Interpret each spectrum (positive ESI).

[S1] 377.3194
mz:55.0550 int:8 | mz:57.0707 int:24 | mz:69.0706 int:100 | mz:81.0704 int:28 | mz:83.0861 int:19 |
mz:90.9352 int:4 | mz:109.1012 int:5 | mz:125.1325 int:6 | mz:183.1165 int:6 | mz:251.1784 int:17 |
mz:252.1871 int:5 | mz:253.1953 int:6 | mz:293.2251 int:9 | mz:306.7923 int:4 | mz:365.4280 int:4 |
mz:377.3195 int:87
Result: The ion is C28H41+. Likely class: Steroids and steroid derivatives. Retention time: 14.8 min.
Structure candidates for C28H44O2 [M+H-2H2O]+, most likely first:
  CC(C)C(C)C=CC(C)C1CC=C2C3=C(CCC21C)C1(C)CCC(O)CC1(O)CC3 (in silico), p=0.09
  5,6-Epoxyergosterol, CC(C)C(C)C=CC(C)C1CCC2C3=CC4OC45CC(O)CCC5(C)C3CCC21C, p=0.07
  CC(C)C(C)C=CC(C)C1CCC2C3=CC(O)C4CC(O)CCC4(C)C3=CCC21C (in silico), p=0.03
  other, p=0.81
Fragment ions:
  55.0550 C4H7+
  57.0707 C4H9+
  69.0706 C5H9+
  81.0704 C6H9+
  83.0861 C6H11+
  109.1012 C8H13+
  125.1325 C9H17+
  183.1165 C14H15+
  253.1953 C19H25+
  377.3195 precursor

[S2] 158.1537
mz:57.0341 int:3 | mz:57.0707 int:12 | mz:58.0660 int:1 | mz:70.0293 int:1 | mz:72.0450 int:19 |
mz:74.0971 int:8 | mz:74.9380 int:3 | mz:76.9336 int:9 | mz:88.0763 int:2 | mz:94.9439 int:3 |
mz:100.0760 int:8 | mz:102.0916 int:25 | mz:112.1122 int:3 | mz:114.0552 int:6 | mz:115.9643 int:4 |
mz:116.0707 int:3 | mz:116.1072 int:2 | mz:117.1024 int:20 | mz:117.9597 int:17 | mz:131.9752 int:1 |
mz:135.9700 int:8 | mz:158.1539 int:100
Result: Likely formula C9H19NO ([M+H]+, ion C9H20NO+). Retention time: 14.9 min.
Structure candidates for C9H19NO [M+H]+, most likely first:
  isovaleryl diethylamide, CCN(CC)C(=O)CC(C)C, p=0.04
  N,N-diethylpentanamide, CCCCC(=O)N(CC)CC, p=0.04
  N-(2-methylpropyl)pentanamide, CCCCC(=O)NCC(C)C, p=0.04
  other, p=0.88
Fragment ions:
  57.0341 C3H5O+
  57.0707 C4H9+
  58.0660 C3H8N+
  72.0450 C3H6NO+ (loss of C6H14)
  74.0971 C4H12N+ (loss of C5H8O)
  88.0763 C4H10NO+ (loss of C5H10)
  100.0760 C5H10NO+ (loss of C4H10)
  102.0916 C5H12NO+ (loss of C4H8)
  112.1122 C7H14N+ (loss of C2H6O)
  116.1072 C6H14NO+ (loss of C3H6)
  158.1539 precursor

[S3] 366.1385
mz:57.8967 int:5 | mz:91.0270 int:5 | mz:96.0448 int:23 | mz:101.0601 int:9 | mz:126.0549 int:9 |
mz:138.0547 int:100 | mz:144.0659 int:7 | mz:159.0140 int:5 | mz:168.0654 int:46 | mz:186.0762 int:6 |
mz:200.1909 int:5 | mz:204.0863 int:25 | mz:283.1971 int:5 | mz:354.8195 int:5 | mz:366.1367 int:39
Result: Neutral formula C14H25NO11 ([M+H-H2O]+); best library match Gal.beta.1-4GlcNAc, SMILES CC(=O)NC1C(O)OC(CO)C(OC2OC(CO)C(O)C(O)C2O)C1O. Alternative with the same formula: Glycan Lacto-N-biose (CC(=O)NC1C(O)OC(CO)C(O)C1OC1OC(CO)C(O)C(O)C1O). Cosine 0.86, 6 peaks. Retention time: 15.0 min.
Fragment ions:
  126.0549 C6H8NO2+
  138.0547 C7H8NO2+
  144.0659 C6H10NO3+
  168.0654 C8H10NO3+
  186.0762 C8H12NO4+
  204.0863 C8H14NO5+
  366.1367 precursor

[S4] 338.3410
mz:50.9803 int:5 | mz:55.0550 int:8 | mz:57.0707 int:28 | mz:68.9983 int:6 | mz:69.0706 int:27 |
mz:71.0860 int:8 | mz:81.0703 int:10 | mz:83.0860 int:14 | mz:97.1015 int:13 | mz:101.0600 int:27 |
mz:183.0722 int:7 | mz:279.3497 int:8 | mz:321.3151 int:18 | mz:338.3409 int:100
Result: The ion is C22H44NO+. Retention time: 15.1 min.
Fragment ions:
  55.0550 C4H7+
  57.0707 C4H9+
  69.0706 C5H9+
  71.0860 C5H11+
  81.0703 C6H9+
  83.0860 C6H11+
  97.1015 C7H13+
  321.3151 C22H41O+ (loss of NH3)
  338.3409 precursor

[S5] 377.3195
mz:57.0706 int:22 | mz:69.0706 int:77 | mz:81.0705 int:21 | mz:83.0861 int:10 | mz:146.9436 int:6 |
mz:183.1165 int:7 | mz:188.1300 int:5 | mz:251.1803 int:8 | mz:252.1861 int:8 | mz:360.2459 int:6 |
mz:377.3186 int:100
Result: The ion is C28H41+. Likely class: Steroids and steroid derivatives. Retention time: 15.2 min.
Structure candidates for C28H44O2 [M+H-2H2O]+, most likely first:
  CC(C)C(C)C=CC(C)C1CC=C2C3=C(CCC21C)C1(C)CCC(O)CC1(O)CC3 (in silico), p=0.09
  5,6-Epoxyergosterol, CC(C)C(C)C=CC(C)C1CCC2C3=CC4OC45CC(O)CCC5(C)C3CCC21C, p=0.07
  CC(C)C(C)C=CC(C)C1CCC2C3=CC(O)C4CC(O)CCC4(C)C3=CCC21C (in silico), p=0.03
  other, p=0.81
Fragment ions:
  57.0706 C4H9+
  69.0706 C5H9+
  81.0705 C6H9+
  83.0861 C6H11+
  183.1165 C14H15+
  251.1803 C19H23+
  377.3186 precursor

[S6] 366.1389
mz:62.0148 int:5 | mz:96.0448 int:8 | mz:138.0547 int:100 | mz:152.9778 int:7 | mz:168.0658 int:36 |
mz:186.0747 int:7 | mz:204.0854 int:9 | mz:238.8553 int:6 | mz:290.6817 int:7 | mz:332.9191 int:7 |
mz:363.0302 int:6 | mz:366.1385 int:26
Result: Gal.beta.1-4GlcNAc, CC(=O)NC1C(O)OC(CO)C(OC2OC(CO)C(O)C(O)C2O)C1O or a close isomer (C14H25NO11, [M+H-H2O]+). Retention time: 15.5 min.
Structure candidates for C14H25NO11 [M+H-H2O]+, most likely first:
  Gal.beta.1-4GlcNAc, CC(=O)NC1C(O)OC(CO)C(OC2OC(CO)C(O)C(O)C2O)C1O, p=0.32
  Glycan Lacto-N-biose, CC(=O)NC1C(O)OC(CO)C(O)C1OC1OC(CO)C(O)C(O)C1O, p=0.06
  other, p=0.62
Fragment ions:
  96.0448 C5H6NO+
  138.0547 C7H8NO2+
  168.0658 C8H10NO3+
  366.1385 precursor

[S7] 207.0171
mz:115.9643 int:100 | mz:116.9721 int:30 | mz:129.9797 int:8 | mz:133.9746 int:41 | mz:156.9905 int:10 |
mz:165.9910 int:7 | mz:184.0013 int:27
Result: Not annotated. Retention time: 15.7 min.

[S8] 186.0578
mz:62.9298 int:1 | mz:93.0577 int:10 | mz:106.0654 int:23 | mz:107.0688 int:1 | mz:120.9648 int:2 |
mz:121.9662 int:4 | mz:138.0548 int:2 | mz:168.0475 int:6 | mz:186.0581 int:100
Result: Ion formula probably C8H12NO2S+. Retention time: 16.0 min.
Fragment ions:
  93.0577 C6H7N+•
  106.0654 C7H8N+ (loss of CH4O2S)
  138.0548 C7H8NO2+ (loss of CH4S)
  168.0475 C8H10NOS+ (loss of H2O)
  186.0581 precursor

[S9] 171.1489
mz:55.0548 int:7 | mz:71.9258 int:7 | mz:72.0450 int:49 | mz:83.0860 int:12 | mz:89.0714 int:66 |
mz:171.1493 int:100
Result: Likely formula C9H18N2O ([M+H]+, ion C9H19N2O+). Retention time: 17.1 min.
Structure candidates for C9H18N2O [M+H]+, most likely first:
  3-Cyclohexyl-1,1-dimethylurea, CN(C)C(=O)NC1CCCCC1, p=0.28
  other, p=0.72
Fragment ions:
  55.0548 C4H7+
  72.0450 C3H6NO+ (loss of C6H13N)
  83.0860 C6H11+ (loss of C3H8N2O)
  89.0714 C3H9N2O+ (loss of C6H10)
  171.1493 precursor

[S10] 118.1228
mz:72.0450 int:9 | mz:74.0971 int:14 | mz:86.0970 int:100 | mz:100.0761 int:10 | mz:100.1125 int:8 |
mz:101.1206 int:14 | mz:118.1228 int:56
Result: The ion is C6H16NO+. Retention time: 19.9 min.
Structure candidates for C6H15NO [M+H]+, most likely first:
  N,N-diethylethanamine oxide, CC[N+]([O-])(CC)CC, p=0.34
  other, p=0.66
Fragment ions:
  74.0971 C4H12N+ (loss of C2H4O)
  86.0970 C5H12N+ (loss of CH4O)
  100.1125 C6H14N+ (loss of H2O)
  118.1228 precursor

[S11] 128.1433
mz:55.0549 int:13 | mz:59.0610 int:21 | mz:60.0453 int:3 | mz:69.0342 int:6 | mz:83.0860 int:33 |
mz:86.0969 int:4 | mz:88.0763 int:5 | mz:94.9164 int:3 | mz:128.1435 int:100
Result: Likely formula C8H17N ([M+H]+, ion C8H18N+). Retention time: 19.9 min.
Structure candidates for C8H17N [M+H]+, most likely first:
  N-Ethylcyclohexylamine, CCNC1CCCCC1, p=0.19
  N,N-Dimethylcyclohexanamine, CN(C)C1CCCCC1, p=0.07
  other, p=0.74
Fragment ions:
  55.0549 C4H7+ (loss of C4H11N)
  83.0860 C6H11+ (loss of C2H7N)
  86.0969 C5H12N+ (loss of C3H6)
  128.1435 precursor

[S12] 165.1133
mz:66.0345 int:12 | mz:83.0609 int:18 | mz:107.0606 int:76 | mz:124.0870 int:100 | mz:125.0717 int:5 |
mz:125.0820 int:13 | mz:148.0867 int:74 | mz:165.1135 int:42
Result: The ion is C8H13N4+. Retention time: 19.9 min.
Fragment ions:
  66.0345 C4H4N+ (loss of C4H9N3)
  83.0609 C4H7N2+ (loss of C4H6N2)
  107.0606 C6H7N2+ (loss of C2H6N2)
  124.0870 C6H10N3+ (loss of C2H3N)
  125.0820 C5H9N4+ (loss of C3H4)
  148.0867 C8H10N3+ (loss of NH3)
  165.1135 precursor

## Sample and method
Run type: blank
Project: MetaboLights MTBLS1550 - GNPS Metabolomics analysis identifies metabolites associated with systemic acquired resistance in Arabidopsis
Keywords: GNPS Metabolomics MetaboLights
